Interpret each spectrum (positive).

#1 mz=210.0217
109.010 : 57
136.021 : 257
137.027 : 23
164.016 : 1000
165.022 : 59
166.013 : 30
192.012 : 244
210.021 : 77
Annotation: C9H8NO3S+; most likely C9H7NO3S as [M+H]+. No structure assigned. Retention time: 170 s.
Chance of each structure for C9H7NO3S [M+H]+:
2-(2-oxo-1,3-benzothiazol-3-yl)acetic acid, O=C(O)Cn1c(=O)sc2ccccc21 (17%)
2-(2-thiophen-2-yl-1,3-oxazol-4-yl)acetic acid, O=C(O)Cc1coc(-c2cccs2)n1 (9%)
other (74%)
Peak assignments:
109.010: C6H5S+
136.021: C7H6NS+
164.016: C8H6NOS+
192.012: C9H6NO2S+
210.021: C9H8NO3S+ precursor

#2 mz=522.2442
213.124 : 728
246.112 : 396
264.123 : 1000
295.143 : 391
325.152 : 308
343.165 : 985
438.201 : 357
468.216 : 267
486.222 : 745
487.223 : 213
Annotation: C25H36N3O9+; most likely C25H35N3O9 as [M+H]+. No structure assigned. Likely class: Carboxylic acids and derivatives. Retention time: 216 s.
Chance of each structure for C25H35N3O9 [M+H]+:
O=C(CNC(Cc1ccccc1)C(=O)N1CCCC1C(=O)N1CCCC1C(=O)O)C(O)C(O)C(O)CO (in silico) (14%)
O=C(O)C1CCCN1C(=O)C1CCCN1C(=O)C(Cc1ccccc1)NCC1(O)OC(CO)C(O)C1O (in silico) (4%)
other (82%)
Peak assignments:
213.124: C10H17N2O3+
246.112: C14H16NO3+
264.123: C14H18NO4+
295.143: C18H19N2O2+
325.152: C19H21N2O3+
343.165: C19H23N2O4+
438.201: C24H28N3O5+
468.216: C25H30N3O6+
486.222: C25H32N3O7+

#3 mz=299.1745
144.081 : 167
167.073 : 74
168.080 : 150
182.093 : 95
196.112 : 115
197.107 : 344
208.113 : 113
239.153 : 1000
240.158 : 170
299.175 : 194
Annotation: Tentative: Roquefortine A (C18H22N2O2, [M+H]+), CC(=O)OC1C(C)CN(C)C2Cc3c[nH]c4cccc(c34)C12, or a close isomer. Belongs to Ergoline and derivatives. Retention time: 225 s.
Peak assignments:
144.081: C10H10N+
168.080: C12H10N+
196.112: C14H14N+
197.107: C13H13N2+
208.113: C15H14N+
239.153: C16H19N2+
299.175: C18H23N2O2+ precursor

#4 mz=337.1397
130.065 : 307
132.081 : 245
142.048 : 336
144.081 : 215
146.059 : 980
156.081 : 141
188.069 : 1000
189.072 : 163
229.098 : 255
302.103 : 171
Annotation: C16H21N2O6+; most likely C16H20N2O6 as [M+H]+. No structure assigned. Retention time: 60 s.
Chance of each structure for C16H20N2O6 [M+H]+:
NC(Cc1cn(C2OCC(O)C(O)C2O)c2ccccc12)C(=O)O (11%)
NC(Cc1cn(C2OC(CO)C(O)C2O)c2ccccc12)C(=O)O (in silico) (9%)
O=C(O)C1Cc2c([nH]c3ccccc23)C(C(O)C(O)C(O)CO)N1 (8%)
NC(Cc1c(C2OCC(O)C(O)C2O)[nH]c2ccccc12)C(=O)O (7%)
other (65%)
Peak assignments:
130.065: C9H8N+
132.081: C9H10N+
142.048: C6H8NO3+
144.081: C10H10N+
146.059: C9H8NO+
156.081: C11H10N+
188.069: C11H10NO2+
229.098: C13H13N2O2+
302.103: C16H16NO5+

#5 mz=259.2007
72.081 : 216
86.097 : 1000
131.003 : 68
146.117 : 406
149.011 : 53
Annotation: C13H27N2O3+; most likely C13H26N2O3 as [M+H]+. No structure assigned. Likely class: Carboxylic acids and derivatives. Retention time: 233 s.
Chance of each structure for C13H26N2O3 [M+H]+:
Leu-leu-ome, COC(=O)C(CC(C)C)NC(=O)C(N)CC(C)C (13%)
CCC(C)C(NC(=O)C(N)CC(C)C)C(=O)OC (in silico) (9%)
other (78%)
Peak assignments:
72.081: C4H10N+
86.097: C5H12N+
146.117: C7H16NO2+

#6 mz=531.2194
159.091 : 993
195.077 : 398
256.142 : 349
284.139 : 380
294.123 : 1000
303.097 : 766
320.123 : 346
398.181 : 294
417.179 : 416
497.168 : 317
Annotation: C24H31N6O8+; most likely C24H30N6O8 as [M+H]+. No structure assigned. Likely class: Polypeptides. Retention time: 184 s.
Chance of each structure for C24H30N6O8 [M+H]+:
NC(=O)CC(N)C(=O)N1CCCC1C(=O)NC(Cc1c[nH]c2ccccc12)C(=O)NC(CC(=O)O)C(=O)O (in silico) (22%)
other (78%)
Peak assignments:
159.091: C10H11N2+
195.077: C9H11N2O3+
284.139: C16H18N3O2+
294.123: C17H16N3O2+
303.097: C15H15N2O5+
320.123: C15H18N3O5+

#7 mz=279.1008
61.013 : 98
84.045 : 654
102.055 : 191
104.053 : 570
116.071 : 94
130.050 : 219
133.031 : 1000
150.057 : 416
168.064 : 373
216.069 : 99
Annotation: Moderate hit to gamma-Glutamylmethionine, CSCCC(N=C(O)CCC(N)C(=O)O)C(=O)O; C10H18N2O5S as [M+H]+. The formula is firmer than the structure. Class: Carboxylic acids and derivatives. Retention time: 30 s.
Peak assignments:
84.045: C4H6NO+
102.055: C4H8NO2+
104.053: C4H10NS+
130.050: C5H8NO3+
133.031: C5H9O2S+
150.057: C5H12NO2S+
168.064: C8H10NO3+
216.069: C9H14NO3S+

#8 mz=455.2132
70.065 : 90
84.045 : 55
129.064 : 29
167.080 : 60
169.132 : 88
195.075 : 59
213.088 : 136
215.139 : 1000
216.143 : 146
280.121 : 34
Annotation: C20H31N4O8+; most likely C20H30N4O8 as [M+H]+. No structure assigned. Likely class: Polypeptides. Retention time: 159 s.
Chance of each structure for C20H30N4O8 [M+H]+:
CC(C)C(NC(=O)C1CCCN1C(=O)C(CCC(=O)O)NC(=O)C1CCC(=O)N1)C(=O)O (in silico) (22%)
other (78%)
Peak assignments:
70.065: C4H8N+
84.045: C4H6NO+
167.080: C8H11N2O2+
169.132: C9H17N2O+
195.075: C9H11N2O3+
213.088: C9H13N2O4+
215.139: C10H19N2O3+

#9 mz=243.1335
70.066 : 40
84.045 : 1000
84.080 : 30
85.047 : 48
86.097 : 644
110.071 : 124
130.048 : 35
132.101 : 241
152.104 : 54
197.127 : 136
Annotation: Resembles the [M+H]+ spectrum of Pyroglutamylvaline (CC(C)C(NC(=O)C1CCC(=O)N1)C(=O)O, m/z 229.1183); the precursor differs by +CH2. Ion C11H19N2O4+, neutral C11H18N2O4. Probably one more CH2 (methylated form or homolog); the site is not known. The formula is firmer than the structure. Retention time: 179 s.
Peak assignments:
70.066: C4H8N+
84.045: C4H6NO+
84.080: C5H10N+
86.097: C5H12N+
132.101: C6H14NO2+
197.127: C10H17N2O2+

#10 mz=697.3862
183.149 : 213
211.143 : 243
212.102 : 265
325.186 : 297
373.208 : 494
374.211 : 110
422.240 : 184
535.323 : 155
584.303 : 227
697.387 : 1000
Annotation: C31H53N8O10+; most likely C31H52N8O10 as [M+H]+. No structure assigned. Retention time: 214 s.
Peak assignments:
183.149: C10H19N2O+
211.143: C11H19N2O2+
697.387: C31H53N8O10+ precursor

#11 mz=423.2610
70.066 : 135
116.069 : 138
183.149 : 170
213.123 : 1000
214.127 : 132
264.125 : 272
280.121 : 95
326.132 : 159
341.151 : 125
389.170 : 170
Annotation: C21H35N4O5+; most likely C21H34N4O5 as [M+H]+. No structure assigned. Likely class: Polypeptides. Retention time: 170 s.
Chance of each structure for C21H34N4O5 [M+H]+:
CCC(C)C(NC(=O)C1CCCN1)C(=O)N1CCCC1C(=O)N1CCCC1C(=O)O (in silico) (8%)
CC(C)CC(NC(=O)C1CCCN1)C(=O)N1CCCC1C(=O)N1CCCC1C(=O)O (in silico) (4%)
other (88%)
Peak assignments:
70.066: C4H8N+
183.149: C10H19N2O+
213.123: C10H17N2O3+
264.125: C14H18NO4+

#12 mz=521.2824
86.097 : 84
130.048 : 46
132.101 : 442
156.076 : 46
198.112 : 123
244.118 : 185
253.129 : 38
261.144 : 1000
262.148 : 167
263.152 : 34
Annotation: The ion is C22H41N4O10+. Likely class: Carboxylic acids and derivatives. Retention time: 68 s.
Peak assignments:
86.097: C5H12N+
132.101: C6H14NO2+
156.076: C6H10N3O2+
198.112: C10H16NO3+
244.118: C11H18NO5+
261.144: C11H21N2O5+

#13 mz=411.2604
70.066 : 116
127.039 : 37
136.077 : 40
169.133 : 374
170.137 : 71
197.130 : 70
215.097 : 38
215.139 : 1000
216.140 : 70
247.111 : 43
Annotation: C20H35N4O5+; most likely C20H34N4O5 as [M+H]+. No structure assigned. Retention time: 179 s.
Chance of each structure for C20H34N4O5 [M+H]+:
CC(C)C(NC(=O)C1CCCN1C(=O)C(NC(=O)C1CCCN1)C(C)C)C(=O)O (in silico) (17%)
CC(C)C(NC(=O)C1CCCN1)C(=O)OC(=O)C(NC(=O)C1CCCN1)C(C)C (4%)
other (79%)
Peak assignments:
70.066: C4H8N+
136.077: C8H10NO+
169.133: C9H17N2O+
197.130: C10H17N2O2+
215.139: C10H19N2O3+

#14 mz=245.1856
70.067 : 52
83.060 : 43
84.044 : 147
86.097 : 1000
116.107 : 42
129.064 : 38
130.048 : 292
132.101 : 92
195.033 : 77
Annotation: C12H25N2O3+; most likely C12H24N2O3 as [M+H]+. No structure assigned. Likely class: Carboxylic acids and derivatives. Retention time: 182 s.
Peak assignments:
83.060: C4H7N2+
84.044: C4H6NO+
86.097: C5H12N+
116.107: C6H14NO+
132.101: C6H14NO2+

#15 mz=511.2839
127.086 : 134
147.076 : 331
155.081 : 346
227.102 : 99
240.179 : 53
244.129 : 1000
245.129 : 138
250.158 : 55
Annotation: The ion is C23H39N6O7+. Likely class: Polypeptides. Retention time: 169 s.
Peak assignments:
127.086: C6H11N2O+
147.076: C5H11N2O3+
155.081: C7H11N2O2+
244.129: C10H18N3O4+
250.158: C18H20N+

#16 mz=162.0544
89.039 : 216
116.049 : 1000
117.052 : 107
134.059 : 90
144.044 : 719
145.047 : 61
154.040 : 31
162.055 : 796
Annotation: C9H8NO2+; most likely C9H7NO2 as [M+H]+. No structure assigned. Retention time: 176 s.
Chance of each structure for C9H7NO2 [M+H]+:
2,4-Quinolinediol, Oc1cc(O)c2ccccc2n1 (13%)
2,8-Quinolinediol, O=c1ccc2cccc(O)c2[nH]1 (6%)
quinoline-2,6-diol, Oc1ccc2nc(O)ccc2c1 (4%)
7-hydroxy-1H-quinolin-2-one, O=c1ccc2ccc(O)cc2[nH]1 (4%)
other (73%)
Peak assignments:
89.039: C7H5+
116.049: C8H6N+
134.059: C8H8NO+
144.044: C9H6NO+
162.055: C9H8NO2+ precursor

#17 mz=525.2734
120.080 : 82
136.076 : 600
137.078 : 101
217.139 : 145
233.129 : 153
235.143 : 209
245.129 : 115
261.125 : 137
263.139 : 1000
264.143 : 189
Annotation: The ion is C28H37N4O6+. Likely class: Carboxylic acids and derivatives. Retention time: 240 s.
Peak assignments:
120.080: C8H10N+
136.076: C8H10NO+
233.129: C13H17N2O2+
235.143: C13H19N2O2+
245.129: C14H17N2O2+
263.139: C14H19N2O3+

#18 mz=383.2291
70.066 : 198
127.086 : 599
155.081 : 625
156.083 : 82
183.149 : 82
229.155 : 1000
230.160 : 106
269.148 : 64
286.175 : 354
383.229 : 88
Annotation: C18H31N4O5+; most likely C18H30N4O5 as [M+H]+. No structure assigned. Likely class: Polypeptides. Retention time: 165 s.
Chance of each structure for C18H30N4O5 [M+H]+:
CCC(C)C(NC(=O)C1CCCN1C(=O)CNC(=O)C1CCCN1)C(=O)O (in silico) (13%)
CC(C)CC(NC(=O)C1CCCN1C(=O)CNC(=O)C1CCCN1)C(=O)O (in silico) (5%)
other (82%)
Peak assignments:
70.066: C4H8N+
127.086: C6H11N2O+
155.081: C7H11N2O2+
183.149: C10H19N2O+
229.155: C11H21N2O3+
269.148: C13H21N2O4+
286.175: C13H24N3O4+
383.229: C18H31N4O5+ precursor

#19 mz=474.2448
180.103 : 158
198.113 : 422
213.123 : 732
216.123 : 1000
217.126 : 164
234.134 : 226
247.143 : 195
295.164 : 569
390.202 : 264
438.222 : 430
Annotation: C21H36N3O9+; most likely C21H35N3O9 as [M+H]+. No structure assigned. Retention time: 68 s.
Chance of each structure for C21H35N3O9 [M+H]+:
CC(C)C(NCC(=O)C(O)C(O)C(O)CO)C(=O)N1CCCC1C(=O)N1CCCC1C(=O)O (in silico) (21%)
other (79%)
Peak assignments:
198.113: C10H16NO3+
213.123: C10H17N2O3+
216.123: C10H18NO4+
234.134: C10H20NO5+
247.143: C14H19N2O2+
295.164: C15H23N2O4+
390.202: C20H28N3O5+
438.222: C21H32N3O7+

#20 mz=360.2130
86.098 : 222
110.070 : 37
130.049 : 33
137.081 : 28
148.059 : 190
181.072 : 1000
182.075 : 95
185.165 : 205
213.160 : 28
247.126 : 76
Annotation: C16H30N3O6+; most likely C16H29N3O6 as [M+H]+. No structure assigned. Retention time: 43 s.
Chance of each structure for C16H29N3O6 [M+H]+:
Val-Leu-Glu, CC(C)CC(NC(=O)C(N)C(C)C)C(=O)NC(CCC(=O)O)C(=O)O (15%)
Leu-Val-Glu, CC(C)CC(N)C(=O)NC(C(=O)NC(CCC(=O)O)C(=O)O)C(C)C (7%)
Val-Ile-Glu, CCC(C)C(NC(=O)C(N)C(C)C)C(=O)NC(CCC(=O)O)C(=O)O (4%)
other (74%)
Peak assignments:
86.098: C5H12N+
148.059: C5H10NO4+
181.072: C6H13O6+
185.165: C10H21N2O+

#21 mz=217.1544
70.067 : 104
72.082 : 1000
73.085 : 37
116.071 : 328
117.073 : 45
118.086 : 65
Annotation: C10H21N2O3+; most likely C10H20N2O3 as [M+H]+. No structure assigned. Likely class: Carboxylic acids and derivatives. Retention time: 27 s.
Chance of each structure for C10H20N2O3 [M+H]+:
Valylvaline, CC(C)C(N)C(=O)NC(C(=O)O)C(C)C (16%)
other (84%)
Peak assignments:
72.082: C4H10N+
116.071: C5H10NO2+
118.086: C5H12NO2+

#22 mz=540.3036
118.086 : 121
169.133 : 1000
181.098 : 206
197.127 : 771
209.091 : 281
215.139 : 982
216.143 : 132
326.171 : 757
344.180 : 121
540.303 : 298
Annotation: C25H42N5O8+; most likely C25H41N5O8 as [M+H]+. No structure assigned. Retention time: 180 s.
Chance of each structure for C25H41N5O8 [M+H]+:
CC(C)C(NC(=O)C1CCCN1C(=O)C(CCC(=O)O)NC(=O)C(NC(=O)C1CCCN1)C(C)C)C(=O)O (in silico) (10%)
other (90%)
Peak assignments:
118.086: C5H12NO2+
169.133: C9H17N2O+
181.098: C9H13N2O2+
197.127: C10H17N2O2+
209.091: C10H13N2O3+
215.139: C10H19N2O3+
326.171: C15H24N3O5+
344.180: C15H26N3O6+
540.303: C25H42N5O8+ precursor

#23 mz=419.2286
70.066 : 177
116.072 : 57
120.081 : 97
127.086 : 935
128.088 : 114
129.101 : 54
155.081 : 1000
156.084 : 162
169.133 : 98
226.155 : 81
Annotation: C21H31N4O5+; most likely C21H30N4O5 as [M+H]+. No structure assigned. Likely class: Polypeptides. Retention time: 216 s.
Chance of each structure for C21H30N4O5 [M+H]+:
CC(C)C(NC(=O)C1CCCN1C(=O)CN)C(=O)NC(Cc1ccccc1)C(=O)O (in silico) (16%)
other (84%)
Peak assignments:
70.066: C4H8N+
120.081: C8H10N+
127.086: C6H11N2O+
155.081: C7H11N2O2+
169.133: C9H17N2O+
226.155: C11H20N3O2+

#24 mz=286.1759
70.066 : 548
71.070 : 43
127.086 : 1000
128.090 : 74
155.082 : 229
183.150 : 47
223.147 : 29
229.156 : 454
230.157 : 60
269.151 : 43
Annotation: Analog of diprotin A (CCC(C)C(N)C(=O)N1CCCC1C(=O)NC(C(=O)O)C(C)CC); mass difference -56.0626, -C4H8. Ion C13H24N3O4+, neutral C13H23N3O4. The formula is firmer than the structure. Retention time: 64 s.
Peak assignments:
70.066: C4H8N+
127.086: C6H11N2O+
155.082: C7H11N2O2+
183.150: C10H19N2O+
229.156: C11H21N2O3+

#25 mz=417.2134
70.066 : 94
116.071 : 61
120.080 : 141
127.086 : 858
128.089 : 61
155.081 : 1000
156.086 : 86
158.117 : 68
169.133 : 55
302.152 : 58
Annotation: C21H29N4O5+; most likely C21H28N4O5 as [M+H]+. No structure assigned. Likely class: Polypeptides. Retention time: 214 s.
Chance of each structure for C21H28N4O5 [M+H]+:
NCC(=O)N1CCCC1C(=O)NC(Cc1ccccc1)C(=O)N1CCCC1C(=O)O (in silico) (21%)
other (79%)
Peak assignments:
70.066: C4H8N+
116.071: C5H10NO2+
120.080: C8H10N+
127.086: C6H11N2O+
155.081: C7H11N2O2+
158.117: C8H16NO2+
169.133: C9H17N2O+

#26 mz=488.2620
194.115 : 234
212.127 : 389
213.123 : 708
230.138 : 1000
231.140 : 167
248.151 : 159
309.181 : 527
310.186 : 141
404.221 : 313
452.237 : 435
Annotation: C22H38N3O9+; most likely C22H37N3O9 as [M+H]+. No structure assigned. Retention time: 110 s.
Chance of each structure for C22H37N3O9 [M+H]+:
CC(C)CC(NCC(=O)C(O)C(O)C(O)CO)C(=O)N1CCCC1C(=O)N1CCCC1C(=O)O (in silico) (10%)
CCC(C)C(NCC(=O)C(O)C(O)C(O)CO)C(=O)N1CCCC1C(=O)N1CCCC1C(=O)O (in silico) (6%)
other (84%)
Peak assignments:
212.127: C11H18NO3+
213.123: C10H17N2O3+
230.138: C11H20NO4+
309.181: C16H25N2O4+
404.221: C21H30N3O5+
452.237: C22H34N3O7+

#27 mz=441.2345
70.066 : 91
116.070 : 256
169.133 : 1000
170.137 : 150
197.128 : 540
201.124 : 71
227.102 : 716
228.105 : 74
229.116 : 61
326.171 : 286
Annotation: C20H33N4O7+; most likely C20H32N4O7 as [M+H]+. No structure assigned. Likely class: Polypeptides. Retention time: 68 s.
Chance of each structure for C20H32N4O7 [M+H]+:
CC(C)C(NC(=O)C1CCCN1)C(=O)NC(CCC(=O)O)C(=O)N1CCCC1C(=O)O (in silico) (22%)
other (78%)
Peak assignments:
70.066: C4H8N+
116.070: C5H10NO2+
169.133: C9H17N2O+
197.128: C10H17N2O2+
201.124: C9H17N2O3+
227.102: C10H15N2O4+
229.116: C10H17N2O4+
326.171: C15H24N3O5+

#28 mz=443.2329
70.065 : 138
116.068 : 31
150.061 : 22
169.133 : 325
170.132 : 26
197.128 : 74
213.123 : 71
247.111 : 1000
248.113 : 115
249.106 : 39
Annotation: C20H35N4O5S+; most likely C20H34N4O5S as [M+H]+. No structure assigned. Likely class: Polypeptides. Retention time: 183 s.
Chance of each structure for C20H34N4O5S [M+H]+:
CSCCC(NC(=O)C1CCCN1C(=O)C(NC(=O)C1CCCN1)C(C)C)C(=O)O (in silico) (21%)
other (79%)
Peak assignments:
70.065: C4H8N+
169.133: C9H17N2O+
197.128: C10H17N2O2+
213.123: C10H17N2O3+

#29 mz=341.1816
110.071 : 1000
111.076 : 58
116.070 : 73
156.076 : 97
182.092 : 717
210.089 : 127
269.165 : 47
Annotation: C15H25N4O5+; most likely C15H24N4O5 as [M+H]+. No structure assigned. Retention time: 94 s.
Chance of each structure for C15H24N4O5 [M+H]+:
CC(C)CC(NC(=O)C(Cc1cnc[nH]1)NC(=O)C(C)O)C(=O)O (in silico) (9%)
CCC(C)C(NC(=O)C(Cc1cnc[nH]1)NC(=O)C(C)O)C(=O)O (in silico) (3%)
other (88%)
Peak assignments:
110.071: C5H8N3+
116.070: C5H10NO2+
156.076: C6H10N3O2+
182.092: C8H12N3O2+

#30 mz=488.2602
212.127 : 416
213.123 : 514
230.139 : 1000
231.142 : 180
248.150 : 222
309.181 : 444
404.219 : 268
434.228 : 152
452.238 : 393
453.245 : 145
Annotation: C22H38N3O9+; most likely C22H37N3O9 as [M+H]+. No structure assigned. Retention time: 47 s.
Chance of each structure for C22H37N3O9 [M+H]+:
CC(C)CC(NCC(=O)C(O)C(O)C(O)CO)C(=O)N1CCCC1C(=O)N1CCCC1C(=O)O (in silico) (10%)
CCC(C)C(NCC(=O)C(O)C(O)C(O)CO)C(=O)N1CCCC1C(=O)N1CCCC1C(=O)O (in silico) (6%)
other (84%)
Peak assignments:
212.127: C11H18NO3+
213.123: C10H17N2O3+
230.139: C11H20NO4+
248.150: C11H22NO5+
309.181: C16H25N2O4+
404.219: C21H30N3O5+
434.228: C22H32N3O6+
452.238: C22H34N3O7+

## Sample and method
Source given for the study: food metagenome
Acquired on: maXis
Preparation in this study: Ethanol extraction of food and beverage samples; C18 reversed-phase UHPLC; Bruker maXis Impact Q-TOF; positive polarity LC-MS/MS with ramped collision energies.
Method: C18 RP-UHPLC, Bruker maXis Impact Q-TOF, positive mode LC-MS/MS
Extract: ethanol
Material: food and beverage
Project: Global Foodomics dataset 3500
Keywords: food
